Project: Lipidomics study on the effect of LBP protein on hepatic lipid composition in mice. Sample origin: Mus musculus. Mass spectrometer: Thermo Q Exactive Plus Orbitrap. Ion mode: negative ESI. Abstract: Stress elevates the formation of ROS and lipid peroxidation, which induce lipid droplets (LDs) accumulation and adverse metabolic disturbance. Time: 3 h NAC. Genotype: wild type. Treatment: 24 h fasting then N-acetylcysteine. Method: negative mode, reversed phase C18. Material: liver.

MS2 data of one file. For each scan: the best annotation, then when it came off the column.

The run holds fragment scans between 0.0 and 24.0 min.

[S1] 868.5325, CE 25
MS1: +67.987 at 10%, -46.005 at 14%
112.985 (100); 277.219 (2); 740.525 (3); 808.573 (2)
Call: Composition C44H80NNaO12P-; not identified further. This ion alone may not settle the call. Estimated probability 0.98. Retention 8.2 min.
Peak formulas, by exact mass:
m/z 112.985 C2H2NaO4-

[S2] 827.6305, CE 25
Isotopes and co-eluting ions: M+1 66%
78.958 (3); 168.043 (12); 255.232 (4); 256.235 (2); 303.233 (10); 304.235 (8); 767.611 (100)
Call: Lipid: SM 40:3;O2 (C45H87N2O6P, [M+HCOO]-). Retention 9.8 min.
Peak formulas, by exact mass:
m/z 303.233 C20H31O2-
m/z 168.043 C4H11NO4P-

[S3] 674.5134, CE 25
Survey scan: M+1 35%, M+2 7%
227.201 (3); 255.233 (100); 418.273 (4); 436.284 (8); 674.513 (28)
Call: Likely formula C37H74NO7P ([M-H]-, ion C37H73NO7P-). Estimated probability 0.95. Retention 10.6 min.
Peak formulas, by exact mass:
m/z 674.513 C37H73NO7P- (precursor)
m/z 255.233 C16H31O2-

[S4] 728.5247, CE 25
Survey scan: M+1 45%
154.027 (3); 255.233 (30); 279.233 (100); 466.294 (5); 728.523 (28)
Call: Likely formula C40H76NO8P ([M-H]-, ion C40H75NO8P-). Estimated probability 1.00. Retention 9.2 min.
Structure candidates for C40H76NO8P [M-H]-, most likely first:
PE-NMe(18:2(9Z,12Z)/16:0), CCCCCC=CCC=CCCCCCCCC(=O)OCC(COP(=O)(O)OCCNC)OC(=O)CCCCCCCCCCCCCCC, p=9%
PE-NMe(16:0/18:2(9Z,12Z)), CCCCCC=CCC=CCCCCCCCC(=O)OC(COC(=O)CCCCCCCCCCCCCCC)COP(=O)(O)OCCNC, p=9%
something else, p=82%
Peak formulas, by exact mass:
m/z 728.523 C40H75NO8P- (precursor)
m/z 466.294 C22H45NO7P-
m/z 279.233 C18H31O2-
m/z 255.233 C16H31O2-

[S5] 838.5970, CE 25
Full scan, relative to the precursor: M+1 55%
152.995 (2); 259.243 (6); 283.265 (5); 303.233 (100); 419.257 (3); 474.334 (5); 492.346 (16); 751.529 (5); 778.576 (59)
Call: Likely formula C46H84NO7P ([M+HCOO]-, ion C47H85NO9P-). Class: Glycerophospholipids. Estimated probability 0.94. Retention 10.3 min.
Peak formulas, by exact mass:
m/z 778.576 C45H81NO7P- (loss of C2H4O2)
m/z 751.529 C43H76O8P- (loss of C4H9NO)
m/z 492.346 C25H51NO6P-
m/z 474.334 C25H49NO5P-
m/z 303.233 C20H31O2-
m/z 283.265 C18H35O2-
m/z 259.243 C19H31-

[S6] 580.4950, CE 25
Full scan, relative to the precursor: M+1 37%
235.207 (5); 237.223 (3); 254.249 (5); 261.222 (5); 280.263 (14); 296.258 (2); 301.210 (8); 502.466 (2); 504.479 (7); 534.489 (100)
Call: Composition C35H66NO5-; not identified further. Class: Fatty Acyls. Estimated probability 1.00. Retention 8.8 min.
Peak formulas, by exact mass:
m/z 534.489 C34H64NO3- (loss of CH2O2)
m/z 504.479 C33H62NO2- (loss of C2H4O3)
m/z 261.222 C18H29O-
m/z 254.249 C16H32NO-
m/z 235.207 C16H27O-

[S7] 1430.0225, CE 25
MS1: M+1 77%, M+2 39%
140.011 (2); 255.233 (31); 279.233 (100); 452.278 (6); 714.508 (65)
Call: Composition C78H147N2O16P2-; not identified further. This ion alone may not settle the call. Estimated probability 0.94. Retention 9.2 min.
Peak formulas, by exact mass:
m/z 452.278 C21H43NO7P-
m/z 279.233 C18H31O2-
m/z 255.233 C16H31O2-

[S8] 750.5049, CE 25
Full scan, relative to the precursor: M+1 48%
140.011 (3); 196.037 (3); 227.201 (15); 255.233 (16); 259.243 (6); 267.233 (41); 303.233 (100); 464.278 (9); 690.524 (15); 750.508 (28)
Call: Likely formula C42H74NO8P ([M-H]-, ion C42H73NO8P-). Estimated probability 0.94. Retention 8.5 min.
Peak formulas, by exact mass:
m/z 750.508 C42H73NO8P- (precursor)
m/z 464.278 C22H43NO7P-
m/z 303.233 C20H31O2-
m/z 267.233 C17H31O2-
m/z 259.243 C19H31-
m/z 255.233 C16H31O2-
m/z 227.201 C14H27O2-

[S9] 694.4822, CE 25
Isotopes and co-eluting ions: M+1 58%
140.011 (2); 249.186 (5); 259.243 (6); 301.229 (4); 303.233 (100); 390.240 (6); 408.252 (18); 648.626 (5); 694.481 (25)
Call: Likely formula C39H70NO7P ([M-H]-, ion C39H69NO7P-). Class: Glycerophospholipids. Estimated probability 0.97. Retention 8.4 min.
Peak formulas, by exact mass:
m/z 694.481 C39H69NO7P- (precursor)
m/z 408.252 C19H39NO6P-
m/z 390.240 C19H37NO5P-
m/z 303.233 C20H31O2-
m/z 259.243 C19H31-
m/z 249.186 C16H25O2-

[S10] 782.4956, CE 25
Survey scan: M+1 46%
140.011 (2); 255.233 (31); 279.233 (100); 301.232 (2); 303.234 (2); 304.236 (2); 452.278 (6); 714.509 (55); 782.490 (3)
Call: [M-H+HCOONa]- of PE 34:2, C39H74NO8P. This ion alone may not settle the call. Estimated probability 0.90. Retention 9.2 min.
Peak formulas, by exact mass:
m/z 782.490 C40H74NNaO10P- (precursor)
m/z 714.509 C39H73NO8P- (loss of CHNaO2)
m/z 452.278 C21H43NO7P-
m/z 279.233 C18H31O2-
m/z 255.233 C16H31O2-

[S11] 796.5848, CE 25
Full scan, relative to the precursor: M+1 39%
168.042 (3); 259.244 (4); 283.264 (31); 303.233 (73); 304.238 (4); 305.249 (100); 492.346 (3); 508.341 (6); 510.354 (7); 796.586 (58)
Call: Likely formula C45H84NO8P ([M-H]-, ion C45H83NO8P-). Estimated probability 0.92. Retention 10.5 min.
Structure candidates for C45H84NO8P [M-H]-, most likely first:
CCCCCCCCC=CCC=CCC=CCCCC(=O)OC(COC(=O)CCCCCCCCCCCCCCCCC)COP(=O)(O)OCCN(C)C, p=22%
CCCCCCCCC=CCC=CCC=CCCCC(=O)OCC(COP(=O)(O)OCCN(C)C)OC(=O)CCCCCCCCCCCCCCCCC, p=6%
something else, p=72%
Peak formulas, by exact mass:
m/z 796.586 C45H83NO8P- (precursor)
m/z 510.354 C25H53NO7P-
m/z 508.341 C25H51NO7P-
m/z 305.249 C20H33O2-
m/z 303.233 C20H31O2-
m/z 283.264 C18H35O2-
m/z 259.244 C19H31-

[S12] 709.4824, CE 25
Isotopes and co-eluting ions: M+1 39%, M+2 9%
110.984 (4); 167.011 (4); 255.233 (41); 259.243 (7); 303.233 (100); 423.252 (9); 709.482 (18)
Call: Likely formula C40H71O8P ([M-H]-, ion C40H70O8P-). Estimated probability 1.00. Retention 8.4 min.
Structure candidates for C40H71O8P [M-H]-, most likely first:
CCCCCC=CCC=CCC=CCC=CCCCC(=O)OC(COC(=O)CCCCCCCCCCCCCCC)COP(=O)(O)OC (in silico), p=16%
CCC=CCC=CCC=CCCCCCCCC(=O)OC(COC(=O)CCCCCCCC=CCCCCCCCC)COP(=O)(O)OC, p=11%
CCCCCC=CCC=CCC=CCC=CCCCC(=O)OC(COC(=O)CCCCCCCCCCCCCCC)COP(=O)(O)CO, p=4%
CCCCC=CCCCCCCCC(=O)OCC(COP(=O)(O)OC)OC(=O)CCCCCCCCC=CCC=CCC=CCCCCC, p=4%
CCC=CCC=CCC=CCC=CCCCCCCC(=O)OC(COC(=O)CCCCCCCCCCCCCC)COP(=O)(O)OCC, p=4%
something else, p=61%
Peak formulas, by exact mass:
m/z 709.482 C40H70O8P- (precursor)
m/z 423.252 C20H40O7P-
m/z 303.233 C20H31O2-
m/z 259.243 C19H31-
m/z 255.233 C16H31O2-
m/z 167.011 C4H8O5P-

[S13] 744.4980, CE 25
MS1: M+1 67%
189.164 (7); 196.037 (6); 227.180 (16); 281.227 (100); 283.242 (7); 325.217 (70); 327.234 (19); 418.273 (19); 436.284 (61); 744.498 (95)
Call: [M-H]- of PE O-38:8, C43H72NO7P. Estimated probability 0.96. Retention 8.5 min.
Peak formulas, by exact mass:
m/z 744.498 C43H71NO7P- (precursor)
m/z 436.284 C21H43NO6P-
m/z 327.234 C22H31O2-
m/z 325.217 C22H29O2-
m/z 283.242 C21H31-
m/z 281.227 C21H29-
m/z 227.180 C17H23-
m/z 196.037 C5H11NO5P-
m/z 189.164 C14H21-

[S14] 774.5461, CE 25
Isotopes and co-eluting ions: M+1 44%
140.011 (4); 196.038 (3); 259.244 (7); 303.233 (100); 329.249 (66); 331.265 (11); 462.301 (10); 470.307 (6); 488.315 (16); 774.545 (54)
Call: Likely formula C45H78NO7P ([M-H]-, ion C45H77NO7P-). Estimated probability 0.99. Retention 9.7 min.
Peak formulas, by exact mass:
m/z 774.545 C45H77NO7P- (precursor)
m/z 488.315 C25H47NO6P-
m/z 331.265 C22H35O2-
m/z 329.249 C22H33O2-
m/z 303.233 C20H31O2-
m/z 259.244 C19H31-
m/z 140.011 C2H7NO4P-

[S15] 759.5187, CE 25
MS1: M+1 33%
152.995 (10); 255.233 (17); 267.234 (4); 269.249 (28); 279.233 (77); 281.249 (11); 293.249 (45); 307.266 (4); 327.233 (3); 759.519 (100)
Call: PG 35:2, C41H77O10P, [M-H]-; phosphatidylglycerol (or its isomer BMP) by its class-specific fragments. Only the total of carbons and double bonds is known. Retention 8.5 min.
Peak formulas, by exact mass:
m/z 759.519 C41H76O10P- (precursor)
m/z 327.233 C22H31O2-
m/z 293.249 C19H33O2-
m/z 281.249 C18H33O2-
m/z 279.233 C18H31O2-
m/z 269.249 C17H33O2-
m/z 255.233 C16H31O2-
m/z 152.995 C3H6O5P-

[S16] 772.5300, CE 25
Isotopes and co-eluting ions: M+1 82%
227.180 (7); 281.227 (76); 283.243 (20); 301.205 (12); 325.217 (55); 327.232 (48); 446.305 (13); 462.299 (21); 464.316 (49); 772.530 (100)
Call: Likely formula C45H76NO7P ([M-H]-, ion C45H75NO7P-). Class: Glycerophospholipids. Estimated probability 0.90. Retention 9.7 min.
Peak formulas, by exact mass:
m/z 772.530 C45H75NO7P- (precursor)
m/z 462.299 C23H45NO6P-
m/z 327.232 C22H31O2-
m/z 325.217 C22H29O2-
m/z 301.205 C19H27NO2-•
m/z 283.243 C21H31-
m/z 281.227 C21H29-
m/z 227.180 C17H23-

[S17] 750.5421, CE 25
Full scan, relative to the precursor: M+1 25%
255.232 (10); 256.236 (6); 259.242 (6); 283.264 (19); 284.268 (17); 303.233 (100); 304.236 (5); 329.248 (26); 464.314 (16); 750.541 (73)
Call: Tentative: PE O-38:5 (C43H78NO7P, [M-H]-). Retention 9.8 min.
Peak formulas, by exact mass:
m/z 750.541 C43H77NO7P- (precursor)
m/z 464.314 C23H47NO6P-
m/z 303.233 C20H31O2-

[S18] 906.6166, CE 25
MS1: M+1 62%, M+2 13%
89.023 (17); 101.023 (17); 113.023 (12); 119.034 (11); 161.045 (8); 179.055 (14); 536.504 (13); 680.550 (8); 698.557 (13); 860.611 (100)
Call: Composition C47H88NO15-; not identified further. Estimated probability 0.97. Retention 8.5 min.
Peak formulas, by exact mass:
m/z 860.611 C46H86NO13- (loss of CH2O2)
m/z 698.557 C40H76NO8-
m/z 536.504 C34H66NO3-
m/z 179.055 C6H11O6-
m/z 161.045 C6H9O5-
m/z 119.034 C4H7O4-
m/z 113.023 C5H5O3-
m/z 89.023 C3H5O3-

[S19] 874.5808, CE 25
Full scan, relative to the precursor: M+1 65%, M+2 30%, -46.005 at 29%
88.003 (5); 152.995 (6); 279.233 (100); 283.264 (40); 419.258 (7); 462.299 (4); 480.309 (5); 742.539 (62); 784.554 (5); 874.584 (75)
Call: Composition C46H85NO12P-; not identified further. Estimated probability 0.94. Retention 10.1 min.
Peak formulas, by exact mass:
m/z 874.584 C46H85NO12P- (precursor)
m/z 742.539 C41H77NO8P-
m/z 480.309 C23H47NO7P-
m/z 283.264 C18H35O2-
m/z 279.233 C18H31O2-
m/z 152.995 C3H6O5P-

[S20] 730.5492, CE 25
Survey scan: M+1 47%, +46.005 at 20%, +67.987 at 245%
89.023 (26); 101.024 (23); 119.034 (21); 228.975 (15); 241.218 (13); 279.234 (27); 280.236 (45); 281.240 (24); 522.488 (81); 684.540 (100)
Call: Likely formula C39H75NO8 ([M+HCOO]-, ion C40H76NO10-). Estimated probability 0.99. Retention 8.3 min.
Peak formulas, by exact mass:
m/z 684.540 C39H74NO8- (loss of CH2O2)
m/z 522.488 C33H64NO3-
m/z 279.234 C18H31O2-
m/z 241.218 C15H29O2-
m/z 119.034 C4H7O4-
m/z 101.024 C4H5O3-

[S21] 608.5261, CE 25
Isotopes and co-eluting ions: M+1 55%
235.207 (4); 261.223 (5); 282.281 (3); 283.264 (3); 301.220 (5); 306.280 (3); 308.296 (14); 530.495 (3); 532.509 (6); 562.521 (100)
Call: Composition C37H70NO5-; not identified further. Estimated probability 1.00. Retention 10.0 min.
Peak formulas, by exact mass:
m/z 562.521 C36H68NO3- (loss of CH2O2)
m/z 532.509 C35H66NO2- (loss of C2H4O3)
m/z 308.296 C20H38NO-
m/z 261.223 C18H29O-

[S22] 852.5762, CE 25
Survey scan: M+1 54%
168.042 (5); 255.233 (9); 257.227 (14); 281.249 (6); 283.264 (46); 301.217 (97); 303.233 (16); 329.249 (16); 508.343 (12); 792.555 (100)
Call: Fragments are those of a phosphatidylcholine. Mass fits PC 18:0_20:5, C46H82NO8P, as [M+HCOO]-. Retention 9.0 min.
Peak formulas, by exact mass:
m/z 792.555 C45H79NO8P- (loss of C2H4O2)
m/z 329.249 C22H33O2-
m/z 303.233 C20H31O2-
m/z 301.217 C20H29O2-
m/z 283.264 C18H35O2-
m/z 281.249 C18H33O2-
m/z 257.227 C19H29-
m/z 255.233 C16H31O2-
m/z 168.042 C4H11NO4P-

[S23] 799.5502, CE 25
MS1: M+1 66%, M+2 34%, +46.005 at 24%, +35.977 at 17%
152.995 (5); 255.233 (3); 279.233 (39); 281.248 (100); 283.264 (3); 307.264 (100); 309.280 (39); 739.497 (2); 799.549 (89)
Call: PG 38:3, C44H81O10P, [M-H]-; phosphatidylglycerol (or its isomer BMP) by its class-specific fragments. Retention 8.5 min.
Peak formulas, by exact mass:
m/z 799.549 C44H80O10P- (precursor)
m/z 309.280 C20H37O2-
m/z 307.264 C20H35O2-
m/z 281.248 C18H33O2-
m/z 279.233 C18H31O2-
m/z 152.995 C3H6O5P-

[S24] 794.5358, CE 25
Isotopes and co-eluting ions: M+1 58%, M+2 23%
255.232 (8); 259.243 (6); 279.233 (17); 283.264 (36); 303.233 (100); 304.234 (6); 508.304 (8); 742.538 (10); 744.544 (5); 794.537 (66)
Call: Level 3: related to PE 38:4, with +CO (+27.9949 Da). So [M-H]- of C44H78NO9P. The scaffold is a hypothesis. Retention 8.9 min.
Peak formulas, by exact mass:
m/z 794.537 C44H77NO9P- (precursor)
m/z 508.304 C24H47NO8P-
m/z 303.233 C20H31O2-
m/z 283.264 C18H35O2-
m/z 279.233 C18H31O2-
m/z 259.243 C19H31-
m/z 255.232 C16H31O2-

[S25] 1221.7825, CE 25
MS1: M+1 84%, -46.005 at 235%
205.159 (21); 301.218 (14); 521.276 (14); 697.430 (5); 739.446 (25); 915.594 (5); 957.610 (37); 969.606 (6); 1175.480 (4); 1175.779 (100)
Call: Composition C74H109O14-; not identified further. Estimated probability 0.98. Retention 9.0 min.
Peak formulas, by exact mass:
m/z 1175.779 C73H107O12- (loss of CH2O2)
m/z 957.610 C58H85O11-
m/z 301.218 C20H29O2-
m/z 205.159 C14H21O-

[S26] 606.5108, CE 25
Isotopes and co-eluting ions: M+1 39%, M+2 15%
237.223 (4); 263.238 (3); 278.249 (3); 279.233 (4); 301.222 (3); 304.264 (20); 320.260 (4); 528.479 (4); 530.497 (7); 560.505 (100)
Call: Composition C37H68NO5-; not identified further. Estimated probability 1.00. Retention 9.1 min.
Peak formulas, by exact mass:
m/z 560.505 C36H66NO3- (loss of CH2O2)
m/z 304.264 C20H34NO-
m/z 237.223 C16H29O-

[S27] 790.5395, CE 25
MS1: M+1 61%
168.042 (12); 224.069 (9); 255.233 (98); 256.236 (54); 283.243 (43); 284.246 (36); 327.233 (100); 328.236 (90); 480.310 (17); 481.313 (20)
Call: Likely formula C45H78NO8P ([M-H]-, ion C45H77NO8P-). Estimated probability 0.97. Retention 8.3 min.
Structure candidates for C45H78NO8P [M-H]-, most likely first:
PE-NMe2(22:6(4Z,7Z,10Z,13Z,16Z,19Z)/16:0), CCC=CCC=CCC=CCC=CCC=CCC=CCCC(=O)OCC(COP(=O)(O)OCCN(C)C)OC(=O)CCCCCCCCCCCCCCC, p=17%
PE-NMe2(16:0/22:6(4Z,7Z,10Z,13Z,16Z,19Z)), CCC=CCC=CCC=CCC=CCC=CCC=CCCC(=O)OC(COC(=O)CCCCCCCCCCCCCCC)COP(=O)(O)OCCN(C)C, p=13%
PE-NMe2(20:5(5Z,8Z,11Z,14Z,17Z)/18:1(9Z)), CCC=CCC=CCC=CCC=CCC=CCCCC(=O)OCC(COP(=O)(O)OCCN(C)C)OC(=O)CCCCCCCC=CCCCCCCCC, p=5%
PE-NMe2(18:1(9Z)/20:5(5Z,8Z,11Z,14Z,17Z)), CCC=CCC=CCC=CCC=CCC=CCCCC(=O)OC(COC(=O)CCCCCCCC=CCCCCCCCC)COP(=O)(O)OCCN(C)C, p=4%
something else, p=61%
Peak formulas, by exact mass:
m/z 480.310 C23H47NO7P-
m/z 327.233 C22H31O2-
m/z 283.243 C21H31-
m/z 255.233 C16H31O2-
m/z 224.069 C7H15NO5P-
m/z 168.042 C4H11NO4P-

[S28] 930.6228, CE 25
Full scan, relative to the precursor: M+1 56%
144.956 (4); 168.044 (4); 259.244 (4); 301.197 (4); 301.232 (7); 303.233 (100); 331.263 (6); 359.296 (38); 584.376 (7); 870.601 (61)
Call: PC 20:4_24:4, C52H88NO8P, [M+HCOO]-; phosphatidylcholine by its class-specific fragments. Double-bond positions are not determined. Retention 9.4 min.
Peak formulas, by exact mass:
m/z 870.601 C51H85NO8P- (loss of C2H4O2)
m/z 331.263 C22H35O2-
m/z 303.233 C20H31O2-
m/z 301.197 C23H25-
m/z 259.244 C19H31-

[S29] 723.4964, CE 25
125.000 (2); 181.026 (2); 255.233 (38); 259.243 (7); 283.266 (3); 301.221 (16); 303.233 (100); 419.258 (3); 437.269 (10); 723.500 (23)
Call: Likely formula C41H73O8P ([M-H]-, ion C41H72O8P-). Class: Glycerophospholipids. Estimated probability 0.99. Retention 8.6 min.
Structure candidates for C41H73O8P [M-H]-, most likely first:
CCCCCC=CCC=CCC=CCC=CCCCC(=O)OC(COC(=O)CCCCCCCCCCCCCCC)COP(=O)(O)OCC, p=45%
CCC=CCC=CCC=CCCCCCCCC(=O)OC(COC(=O)CCCCCCCC=CCCCCCCCC)COP(=O)(O)OCC, p=12%
something else, p=43%
Peak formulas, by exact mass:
m/z 723.500 C41H72O8P- (precursor)
m/z 303.233 C20H31O2-
m/z 259.243 C19H31-
m/z 255.233 C16H31O2-

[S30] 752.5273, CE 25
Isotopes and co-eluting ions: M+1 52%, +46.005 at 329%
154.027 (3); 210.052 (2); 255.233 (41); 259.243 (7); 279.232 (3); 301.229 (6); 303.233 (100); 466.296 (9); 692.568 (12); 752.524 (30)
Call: Likely formula C42H76NO8P ([M-H]-, ion C42H75NO8P-). Class: Glycerophospholipids. Estimated probability 0.96. Retention 9.0 min.
Structure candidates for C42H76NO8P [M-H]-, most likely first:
CCCCCC=CCC=CCC=CCC=CCCCC(=O)OC(COC(=O)CCCCCCCCCCCCCCC)COP(=O)(O)OCCNC, p=21%
CCC=CCC=CCC=CCC=CCCCCCCC(=O)OCC(COP(=O)(O)OCCNC)OC(=O)CCCCCCCCCCCCCCC, p=14%
CCC=CCC=CCC=CCCCCCCCC(=O)OCC(COP(=O)(O)OCCNC)OC(=O)CCCCCCCC=CCCCCCCCC, p=5%
something else, p=60%
Peak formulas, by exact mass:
m/z 752.524 C42H75NO8P- (precursor)
m/z 303.233 C20H31O2-
m/z 259.243 C19H31-
m/z 255.233 C16H31O2-

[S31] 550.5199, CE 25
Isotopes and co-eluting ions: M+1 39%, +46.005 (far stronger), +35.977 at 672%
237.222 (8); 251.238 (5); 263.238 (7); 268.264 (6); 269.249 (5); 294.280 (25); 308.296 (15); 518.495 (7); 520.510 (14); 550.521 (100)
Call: Composition C35H68NO3-; not identified further. Estimated probability 0.99. Retention 10.5 min.
Peak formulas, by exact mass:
m/z 550.521 C35H68NO3- (precursor)
m/z 520.510 C34H66NO2- (loss of CH2O)
m/z 518.495 C34H64NO2- (loss of CH4O)
m/z 308.296 C20H38NO-
m/z 294.280 C19H36NO-
m/z 269.249 C17H33O2-
m/z 268.264 C17H34NO-
m/z 263.238 C18H31O-
m/z 251.238 C17H31O-
m/z 237.222 C16H29O-

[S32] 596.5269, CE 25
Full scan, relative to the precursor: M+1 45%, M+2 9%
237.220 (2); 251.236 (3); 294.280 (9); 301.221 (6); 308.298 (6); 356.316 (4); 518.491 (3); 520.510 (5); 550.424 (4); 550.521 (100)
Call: Composition C36H70NO5-; not identified further. Estimated probability 1.00. Retention 10.6 min.
Peak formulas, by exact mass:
m/z 550.521 C35H68NO3- (loss of CH2O2)
m/z 520.510 C34H66NO2- (loss of C2H4O3)
m/z 294.280 C19H36NO-

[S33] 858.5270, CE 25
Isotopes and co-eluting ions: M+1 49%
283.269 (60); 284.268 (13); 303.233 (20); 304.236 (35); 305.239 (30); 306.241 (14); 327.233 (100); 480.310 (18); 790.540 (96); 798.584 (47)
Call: [M-H+HCOONa]- of PE 40:6, C45H78NO8P. This ion alone may not settle the call. Estimated probability 0.91. Retention 9.9 min.
Peak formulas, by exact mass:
m/z 790.540 C45H77NO8P- (loss of CHNaO2)
m/z 327.233 C22H31O2-
m/z 303.233 C20H31O2-

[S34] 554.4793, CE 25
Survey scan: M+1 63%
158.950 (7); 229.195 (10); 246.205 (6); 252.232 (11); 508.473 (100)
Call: Composition C33H64NO5-; not identified further. Class: Sphingolipids. Estimated probability 0.99. Retention 8.6 min.
Peak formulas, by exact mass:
m/z 508.473 C32H62NO3- (loss of CH2O2)
m/z 252.232 C16H30NO-
m/z 229.195 C17H25-

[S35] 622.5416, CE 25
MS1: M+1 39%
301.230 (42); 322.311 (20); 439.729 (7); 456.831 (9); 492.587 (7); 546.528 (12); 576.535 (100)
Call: Composition C38H72NO5-; not identified further. Estimated probability 0.96. Retention 10.6 min.
Peak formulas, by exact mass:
m/z 576.535 C37H70NO3- (loss of CH2O2)
m/z 322.311 C21H40NO-

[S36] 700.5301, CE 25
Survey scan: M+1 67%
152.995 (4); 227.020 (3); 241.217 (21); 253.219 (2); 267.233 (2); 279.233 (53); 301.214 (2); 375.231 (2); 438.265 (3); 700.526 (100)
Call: Likely formula C39H76NO7P ([M-H]-, ion C39H75NO7P-). Class: Glycerophospholipids. Estimated probability 0.96. Retention 8.5 min.
Peak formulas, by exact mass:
m/z 700.526 C39H75NO7P- (precursor)
m/z 279.233 C18H31O2-
m/z 267.233 C17H31O2-
m/z 241.217 C15H29O2-
m/z 152.995 C3H6O5P-

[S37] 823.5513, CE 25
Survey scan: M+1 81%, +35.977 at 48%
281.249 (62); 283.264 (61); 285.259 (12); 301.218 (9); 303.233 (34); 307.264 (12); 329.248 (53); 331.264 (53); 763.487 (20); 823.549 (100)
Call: Level 3: PG 40:5 | C46H81O10P | [M-H]-. Retention 8.5 min.
Peak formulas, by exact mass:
m/z 823.549 C46H80O10P- (precursor)
m/z 331.264 C22H35O2-
m/z 329.248 C22H33O2-
m/z 307.264 C20H35O2-
m/z 303.233 C20H31O2-
m/z 285.259 C21H33-
m/z 283.264 C18H35O2-
m/z 281.249 C18H33O2-
